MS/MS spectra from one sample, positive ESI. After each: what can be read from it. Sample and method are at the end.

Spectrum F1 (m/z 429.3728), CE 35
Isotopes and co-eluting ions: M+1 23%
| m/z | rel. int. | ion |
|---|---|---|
| 71.085 | 5 | C5H11+ |
| 75.033 | 3 |  |
| 85.101 | 7 | C6H13+ |
| 91.087 | 3 |  |
| 101.987 | 3 |  |
| 137.096 | 5 | C9H13O+ |
| 149.096 | 9 | C10H13O+ |
| 163.111 | 17 | C11H15O+ |
| 165.091 | 100 | C10H13O2+ |
| 175.111 | 3 |  |
| 177.090 | 9 | C11H13O2+ |
| 191.106 | 14 | C12H15O2+ |
| 201.127 | 5 | C14H17O+ |
| 205.122 | 15 | C13H17O2+ |
| 219.138 | 9 | C14H19O2+ |
| 275.201 | 3 |  |
| 320.808 | 4 |  |
| 360.934 | 4 |  |
| 411.362 | 5 | C29H47O+ (H2O lost) |
| 421.320 | 3 |  |
| 429.372 | 64 | C29H49O2+ (precursor) |
Annotation: Ion formula C29H49O2+; adduct and structure open. Likely class: Prenol lipids. (p = 0.99). Retention time: 673 s.

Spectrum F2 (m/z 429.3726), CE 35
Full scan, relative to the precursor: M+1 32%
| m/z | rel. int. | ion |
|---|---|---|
| 69.070 | 5 | C5H9+ |
| 71.085 | 8 | C5H11+ |
| 95.085 | 4 |  |
| 108.097 | 4 |  |
| 132.033 | 4 |  |
| 137.096 | 5 | C9H13O+ |
| 149.095 | 13 | C10H13O+ |
| 163.111 | 18 | C11H15O+ |
| 165.091 | 100 | C10H13O2+ |
| 175.111 | 7 | C12H15O+ |
| 177.090 | 10 | C11H13O2+ |
| 190.962 | 4 |  |
| 191.106 | 17 | C12H15O2+ |
| 205.122 | 15 | C13H17O2+ |
| 219.137 | 8 | C14H19O2+ |
| 289.216 | 4 | C19H29O2+ |
| 322.995 | 4 |  |
| 429.372 | 66 | C29H49O2+ (precursor) |
Annotation: Ion formula C29H49O2+; adduct and structure open. Likely class: Prenol lipids. (p = 0.99). Retention time: 669 s.

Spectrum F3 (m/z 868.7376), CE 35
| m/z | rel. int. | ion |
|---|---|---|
| 95.085 | 26 | C7H11+ |
| 96.929 | 11 |  |
| 109.101 | 19 | C8H13+ |
| 124.134 | 18 |  |
| 135.116 | 23 | C10H15+ |
| 177.853 | 19 |  |
| 181.149 | 17 |  |
| 297.298 | 21 |  |
| 571.471 | 100 | C37H63O4+ |
| 573.486 | 56 | C37H65O4+ |
| 594.515 | 43 |  |
| 595.517 | 34 |  |
| 597.487 | 54 | C39H65O4+ |
Annotation: Ion formula C55H98NO6+; adduct and structure open. Likely class: Glycerolipids. (p = 1.00). Retention time: 672 s.

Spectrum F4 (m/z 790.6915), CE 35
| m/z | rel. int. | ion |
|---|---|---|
| 87.044 | 17 | C4H7O2+ |
| 89.059 | 85 |  |
| 93.070 | 11 | C7H9+ |
| 95.085 | 14 | C7H11+ |
| 101.052 | 6 |  |
| 107.085 | 6 | C8H11+ |
| 109.101 | 7 | C8H13+ |
| 131.828 | 8 |  |
| 133.086 | 100 |  |
| 135.117 | 10 | C10H15+ |
| 173.866 | 9 |  |
| 177.112 | 36 |  |
| 221.138 | 14 |  |
| 226.856 | 10 |  |
| 271.262 | 13 | C17H35O2+ |
| 283.302 | 10 |  |
| 311.256 | 11 | C19H35O3+ |
| 491.411 | 12 |  |
| 495.208 | 11 |  |
| 517.423 | 14 | C33H57O4+ |
| 519.441 | 56 | C33H59O4+ |
| 533.454 | 20 | C34H61O4+ |
| 545.457 | 15 | C35H61O4+ |
| 547.471 | 45 | C35H63O4+ |
| 549.486 | 23 | C35H65O4+ |
| 575.501 | 21 | C37H67O4+ |
| 591.359 | 27 |  |
| 773.561 | 36 |  |
Annotation: Tentative composition C49H92NO6+. Retention time: 672 s.

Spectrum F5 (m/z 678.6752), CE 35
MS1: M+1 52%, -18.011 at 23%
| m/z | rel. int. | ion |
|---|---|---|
| 81.069 | 2 |  |
| 82.065 | 6 | C5H8N+ |
| 95.930 | 2 |  |
| 163.056 | 2 |  |
| 219.221 | 2 |  |
| 250.267 | 2 |  |
| 252.268 | 10 | C17H34N+ |
| 264.268 | 100 | C18H34N+ |
| 278.284 | 8 | C19H36N+ |
| 280.298 | 5 | C19H38N+ |
| 282.279 | 11 | C18H36NO+ |
| 292.299 | 81 | C20H38N+ |
| 310.310 | 11 | C20H40NO+ |
| 320.330 | 2 |  |
| 376.394 | 9 | C26H50N+ |
| 396.422 | 3 |  |
| 435.810 | 2 |  |
| 487.469 | 2 |  |
| 630.658 | 4 |  |
| 642.655 | 15 | C44H84NO+ (2 H2O lost) |
| 660.666 | 51 | C44H86NO2+ (H2O lost) |
Annotation: Cer 44:1;O2, C44H87NO3, [M+H]+; ceramide by its class-specific fragments. Retention time: 657 s.

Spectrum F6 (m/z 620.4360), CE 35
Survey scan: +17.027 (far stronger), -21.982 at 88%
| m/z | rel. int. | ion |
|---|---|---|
| 77.095 | 9 |  |
| 87.044 | 13 | C4H7O2+ |
| 89.059 | 38 | C4H9O2+ |
| 97.952 | 8 |  |
| 121.065 | 13 | C8H9O+ |
| 133.086 | 31 |  |
| 177.111 | 17 | C8H17O4+ |
| 177.150 | 8 | C12H19N+• |
| 191.106 | 11 | C12H15O2+ |
| 227.200 | 14 | C14H27O2+ |
| 233.189 | 16 | C16H25O+ |
| 277.215 | 29 | C18H29O2+ |
| 491.284 | 12 | C24H43O10+ |
| 562.780 | 9 |  |
| 596.516 | 10 |  |
| 603.408 | 32 | C32H59O10+ (NH3 lost) |
| 620.438 | 100 | C32H62NO10+ (precursor) |
Annotation: Ion formula C32H62NO10+; adduct and structure open. (p = 0.97). Retention time: 654 s.

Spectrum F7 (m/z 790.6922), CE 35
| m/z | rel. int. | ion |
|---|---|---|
| 87.044 | 14 | C4H7O2+ |
| 89.059 | 79 |  |
| 93.070 | 6 | C7H9+ |
| 95.085 | 21 | C7H11+ |
| 97.101 | 12 | C7H13+ |
| 109.101 | 15 | C8H13+ |
| 117.090 | 17 | C6H13O2+ |
| 121.101 | 9 | C9H13+ |
| 133.086 | 100 |  |
| 135.117 | 10 | C10H15+ |
| 177.112 | 39 |  |
| 187.074 | 9 | C12H11O2+ |
| 221.138 | 16 |  |
| 225.253 | 8 |  |
| 227.201 | 10 | C14H27O2+ |
| 287.882 | 10 |  |
| 342.326 | 10 | C25H42+• |
| 385.383 | 11 | C28H49+ |
| 491.410 | 26 |  |
| 493.424 | 23 | C31H57O4+ |
| 519.440 | 57 | C33H59O4+ |
| 533.454 | 14 | C34H61O4+ |
| 547.471 | 35 | C35H63O4+ |
| 575.503 | 22 | C37H67O4+ |
| 590.627 | 10 |  |
| 591.358 | 25 |  |
| 609.989 | 11 |  |
| 691.328 | 12 |  |
| 734.929 | 13 |  |
| 739.799 | 13 |  |
| 773.560 | 35 |  |
Annotation: Tentative composition C49H92NO6+. Retention time: 665 s.

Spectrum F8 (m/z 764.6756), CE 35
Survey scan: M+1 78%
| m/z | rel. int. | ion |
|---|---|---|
| 93.069 | 6 | C7H9+ |
| 95.085 | 16 | C7H11+ |
| 97.101 | 9 | C7H13+ |
| 121.101 | 11 | C9H13+ |
| 123.116 | 14 | C9H15+ |
| 153.092 | 9 |  |
| 165.091 | 15 | C10H13O2+ |
| 169.018 | 9 |  |
| 170.155 | 11 |  |
| 212.843 | 10 |  |
| 465.393 | 41 | C29H53O4+ |
| 493.424 | 100 | C31H57O4+ |
| 505.424 | 14 | C32H57O4+ |
| 505.701 | 12 |  |
| 507.439 | 14 | C32H59O4+ |
| 519.439 | 25 | C33H59O4+ |
| 521.456 | 32 | C33H61O4+ |
| 547.471 | 41 | C35H63O4+ |
| 575.502 | 18 | C37H67O4+ |
| 669.921 | 12 |  |
Annotation: Level 3: TG 44:2 | C47H86O6 | [M+NH4]+. Only the total of carbons and double bonds is known. Retention time: 657 s.

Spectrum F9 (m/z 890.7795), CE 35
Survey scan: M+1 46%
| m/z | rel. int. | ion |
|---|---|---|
| 95.085 | 11 | C7H11+ |
| 97.101 | 2 |  |
| 109.101 | 6 | C8H13+ |
| 111.116 | 2 |  |
| 112.102 | 2 |  |
| 112.136 | 2 |  |
| 123.117 | 4 | C9H15+ |
| 130.874 | 2 |  |
| 135.116 | 4 |  |
| 165.090 | 13 | C10H13O2+ |
| 166.094 | 3 |  |
| 169.122 | 13 | C10H17O2+ |
| 169.158 | 4 | C11H21O+ |
| 169.210 | 3 |  |
| 177.952 | 3 |  |
| 183.138 | 8 | C11H19O2+ |
| 207.114 | 3 |  |
| 231.795 | 3 |  |
| 251.236 | 12 | C17H31O+ |
| 265.253 | 4 |  |
| 279.231 | 13 | C18H31O2+ |
| 321.234 | 3 |  |
| 377.434 | 3 |  |
| 429.373 | 7 | C29H49O2+ |
| 430.377 | 7 |  |
| 444.384 | 7 |  |
| 462.393 | 7 | C29H52NO3+ |
| 494.296 | 3 |  |
| 521.206 | 4 |  |
| 577.518 | 46 | C37H69O4+ |
| 591.497 | 72 | C37H67O5+ |
| 591.916 | 3 |  |
| 617.512 | 100 | C39H69O5+ |
| 714.933 | 3 |  |
| 783.262 | 4 |  |
| 872.710 | 4 |  |
Annotation: C55H104NO7+; most likely C55H100O7 as [M+NH4]+. No structure assigned. Likely class: Glycerolipids. (p = 0.94). Retention time: 653 s.

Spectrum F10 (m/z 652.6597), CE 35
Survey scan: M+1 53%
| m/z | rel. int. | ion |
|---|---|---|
| 81.070 | 6 |  |
| 83.085 | 7 |  |
| 89.059 | 5 |  |
| 95.085 | 9 | C7H11+ |
| 113.839 | 3 |  |
| 133.086 | 5 |  |
| 164.149 | 3 |  |
| 197.936 | 3 |  |
| 254.284 | 12 | C17H36N+ |
| 266.284 | 28 | C18H36N+ |
| 284.294 | 73 | C18H38NO+ |
| 291.731 | 5 |  |
| 302.305 | 38 | C18H40NO2+ |
| 368.389 | 23 | C24H50NO+ |
| 408.913 | 4 |  |
| 616.640 | 12 |  |
| 634.648 | 88 | C42H84NO2+ (H2O lost) |
| 652.659 | 100 | C42H86NO3+ (precursor) |
Annotation: Lipid Cer 42:0;O2 (C42H85NO3, [M+H]+), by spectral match. Sum composition; the individual chains are not resolved. Compound class: ceramide. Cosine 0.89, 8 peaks. Retention time: 652 s.

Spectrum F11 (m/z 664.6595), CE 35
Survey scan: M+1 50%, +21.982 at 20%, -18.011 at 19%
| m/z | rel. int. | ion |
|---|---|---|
| 81.070 | 2 |  |
| 82.065 | 4 |  |
| 89.059 | 3 |  |
| 93.070 | 1 |  |
| 95.085 | 2 |  |
| 133.085 | 2 |  |
| 227.200 | 1 |  |
| 250.252 | 4 | C17H32N+ |
| 252.268 | 8 | C17H34N+ |
| 264.268 | 100 | C18H34N+ |
| 266.283 | 2 |  |
| 278.284 | 16 | C19H36N+ |
| 282.279 | 12 | C18H36NO+ |
| 292.300 | 2 |  |
| 296.295 | 2 |  |
| 327.077 | 3 |  |
| 328.081 | 1 |  |
| 382.406 | 2 |  |
| 383.142 | 2 |  |
| 384.145 | 3 |  |
| 439.204 | 2 |  |
| 440.207 | 3 |  |
| 472.445 | 1 |  |
| 495.267 | 3 |  |
| 496.269 | 8 |  |
| 551.332 | 1 |  |
| 552.331 | 6 |  |
| 607.392 | 1 |  |
| 608.393 | 6 |  |
| 616.639 | 3 |  |
| 628.638 | 9 | C43H82NO+ (2 H2O lost) |
| 646.649 | 37 | C43H84NO2+ (H2O lost) |
| 647.435 | 2 |  |
Annotation: ceramide; Cer 18:1;O2/25:0; C43H85NO3; [M+H]+. Double-bond positions are not determined. Retention time: 646 s.

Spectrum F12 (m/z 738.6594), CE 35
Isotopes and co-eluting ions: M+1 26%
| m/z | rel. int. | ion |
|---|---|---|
| 86.096 | 10 |  |
| 94.044 | 10 |  |
| 95.085 | 26 | C7H11+ |
| 109.101 | 14 | C8H13+ |
| 114.041 | 11 |  |
| 129.109 | 12 |  |
| 135.912 | 13 |  |
| 137.093 | 13 |  |
| 218.955 | 20 |  |
| 227.031 | 17 |  |
| 229.125 | 17 |  |
| 244.193 | 18 |  |
| 342.928 | 20 |  |
| 369.351 | 24 | C27H45+ |
| 439.378 | 93 | C27H51O4+ |
| 465.394 | 100 | C29H53O4+ |
| 467.409 | 38 | C29H55O4+ |
| 493.425 | 46 | C31H57O4+ |
| 495.442 | 23 |  |
| 521.455 | 31 | C33H61O4+ |
| 577.520 | 56 |  |
| 677.734 | 21 |  |
| 682.116 | 21 |  |
Annotation: Level 3: TG 42:1 | C45H84O6 | [M+NH4]+. Retention time: 662 s.

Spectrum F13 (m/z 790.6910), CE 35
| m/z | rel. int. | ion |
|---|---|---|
| 87.044 | 9 | C4H7O2+ |
| 89.059 | 76 |  |
| 95.085 | 13 | C7H11+ |
| 97.101 | 12 | C7H13+ |
| 102.026 | 7 |  |
| 109.101 | 14 | C8H13+ |
| 111.117 | 7 | C8H15+ |
| 117.091 | 7 | C6H13O2+ |
| 121.101 | 11 | C9H13+ |
| 133.085 | 100 |  |
| 137.992 | 8 |  |
| 165.101 | 9 |  |
| 166.172 | 8 |  |
| 177.112 | 44 |  |
| 177.820 | 11 |  |
| 183.922 | 9 |  |
| 312.778 | 12 |  |
| 453.899 | 11 |  |
| 491.409 | 27 | C31H55O4+ |
| 493.424 | 13 | C31H57O4+ |
| 519.440 | 57 | C33H59O4+ |
| 545.454 | 18 | C35H61O4+ |
| 547.470 | 42 | C35H63O4+ |
| 575.504 | 22 |  |
| 591.359 | 19 |  |
| 645.633 | 12 | C47H81+ |
| 773.560 | 56 |  |
Annotation: Tentative composition C49H92NO6+. Retention time: 668 s.

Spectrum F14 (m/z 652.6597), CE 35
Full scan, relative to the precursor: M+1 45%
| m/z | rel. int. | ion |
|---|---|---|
| 81.070 | 5 |  |
| 83.085 | 3 |  |
| 85.101 | 1 |  |
| 89.059 | 1 |  |
| 95.085 | 9 | C7H11+ |
| 97.101 | 3 | C7H13+ |
| 109.101 | 3 | C8H13+ |
| 133.086 | 2 |  |
| 139.140 | 1 |  |
| 240.267 | 1 |  |
| 254.284 | 9 | C17H36N+ |
| 266.284 | 31 | C18H36N+ |
| 284.294 | 78 | C18H38NO+ |
| 302.305 | 34 | C18H40NO2+ |
| 317.187 | 1 |  |
| 351.787 | 1 |  |
| 368.389 | 22 | C24H50NO+ |
| 393.825 | 1 |  |
| 431.289 | 1 |  |
| 443.092 | 1 |  |
| 616.638 | 14 | C42H82NO+ (2 H2O lost) |
| 634.648 | 71 | C42H84NO2+ (H2O lost) |
| 652.659 | 100 | C42H86NO3+ (precursor) |
Annotation: [M+H]+ of Cer 42:0;O2, C42H85NO3; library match, given at the level the spectrum supports. Sum composition; the individual chains are not resolved. Class: ceramide. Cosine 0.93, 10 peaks. Retention time: 648 s.

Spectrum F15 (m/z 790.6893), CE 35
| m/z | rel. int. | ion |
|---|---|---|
| 87.044 | 22 | C4H7O2+ |
| 89.059 | 89 |  |
| 95.085 | 13 | C7H11+ |
| 109.101 | 9 | C8H13+ |
| 110.012 | 7 |  |
| 121.101 | 12 | C9H13+ |
| 123.116 | 9 | C9H15+ |
| 131.070 | 10 | C6H11O3+ |
| 133.086 | 100 |  |
| 136.044 | 7 |  |
| 141.870 | 7 |  |
| 159.817 | 9 |  |
| 177.112 | 44 |  |
| 221.139 | 11 |  |
| 227.201 | 12 | C14H27O2+ |
| 300.048 | 10 |  |
| 380.953 | 12 |  |
| 491.409 | 31 | C31H55O4+ |
| 493.425 | 33 | C31H57O4+ |
| 519.440 | 64 | C33H59O4+ |
| 545.457 | 15 | C35H61O4+ |
| 547.473 | 26 | C35H63O4+ |
| 573.074 | 10 |  |
| 573.486 | 18 | C37H65O4+ |
| 591.359 | 37 |  |
| 601.519 | 17 | C39H69O4+ |
| 773.562 | 31 |  |
Annotation: Tentative composition C49H92NO6+. Retention time: 662 s.

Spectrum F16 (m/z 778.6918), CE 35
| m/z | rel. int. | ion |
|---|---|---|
| 87.044 | 12 | C4H7O2+ |
| 89.059 | 74 |  |
| 95.085 | 15 | C7H11+ |
| 109.101 | 15 | C8H13+ |
| 111.116 | 11 | C8H15+ |
| 117.091 | 11 | C6H13O2+ |
| 121.101 | 20 | C9H13+ |
| 133.085 | 56 |  |
| 134.089 | 15 |  |
| 177.112 | 22 |  |
| 179.203 | 13 |  |
| 201.970 | 14 |  |
| 264.104 | 14 |  |
| 291.680 | 15 |  |
| 332.231 | 13 |  |
| 355.891 | 14 |  |
| 403.677 | 16 |  |
| 479.409 | 25 | C30H55O4+ |
| 493.422 | 14 |  |
| 507.440 | 100 | C32H59O4+ |
| 519.440 | 45 | C33H59O4+ |
| 521.457 | 33 |  |
| 533.455 | 20 | C34H61O4+ |
| 535.472 | 38 | C34H63O4+ |
| 547.474 | 18 |  |
Annotation: C48H92NO6+; most likely C48H88O6 as [M+NH4]+. No structure assigned. Likely class: Glycerolipids. (p = 0.92). Retention time: 671 s.

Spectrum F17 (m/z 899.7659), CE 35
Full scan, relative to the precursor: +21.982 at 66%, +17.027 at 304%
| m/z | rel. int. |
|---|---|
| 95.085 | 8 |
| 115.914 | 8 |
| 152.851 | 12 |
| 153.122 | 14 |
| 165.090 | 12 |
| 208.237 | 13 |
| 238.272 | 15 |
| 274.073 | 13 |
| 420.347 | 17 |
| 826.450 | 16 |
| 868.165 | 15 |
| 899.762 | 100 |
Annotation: No annotation. Retention time: 679 s.

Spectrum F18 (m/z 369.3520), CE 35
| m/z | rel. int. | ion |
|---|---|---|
| 69.070 | 33 | C5H9+ |
| 74.904 | 18 |  |
| 81.070 | 33 | C6H9+ |
| 83.085 | 25 | C6H11+ |
| 88.939 | 18 |  |
| 95.085 | 35 | C7H11+ |
| 101.073 | 18 |  |
| 103.100 | 16 |  |
| 105.069 | 20 | C8H9+ |
| 109.101 | 44 | C8H13+ |
| 121.101 | 22 | C9H13+ |
| 133.101 | 21 |  |
| 135.116 | 34 | C10H15+ |
| 147.117 | 59 | C11H15+ |
| 149.132 | 23 | C11H17+ |
| 161.132 | 38 | C12H17+ |
| 175.148 | 34 | C13H19+ |
| 190.964 | 18 |  |
| 203.178 | 18 | C15H23+ |
| 215.179 | 29 | C16H23+ |
| 229.194 | 20 | C17H25+ |
| 313.855 | 19 |  |
| 360.984 | 18 |  |
| 369.352 | 100 | C27H45+ (precursor) |
Annotation: Ion formula C27H45+; adduct and structure open. Likely class: Steroids and steroid derivatives. Possibly formed in the source. (p = 1.00). Retention time: 652 s.

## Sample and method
Species: Homo sapiens
MS platform: Obitrap ID-X Tribrid
Study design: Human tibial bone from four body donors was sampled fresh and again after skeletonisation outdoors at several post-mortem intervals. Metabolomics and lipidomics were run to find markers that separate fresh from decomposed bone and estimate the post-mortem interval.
Sample: time: 219 days post-mortem; clinical group: deceased body donor; method: reversed-phase C18, positive ESI, lipidomics; material: tibial bone; decomposition stage: Skeletonised
Data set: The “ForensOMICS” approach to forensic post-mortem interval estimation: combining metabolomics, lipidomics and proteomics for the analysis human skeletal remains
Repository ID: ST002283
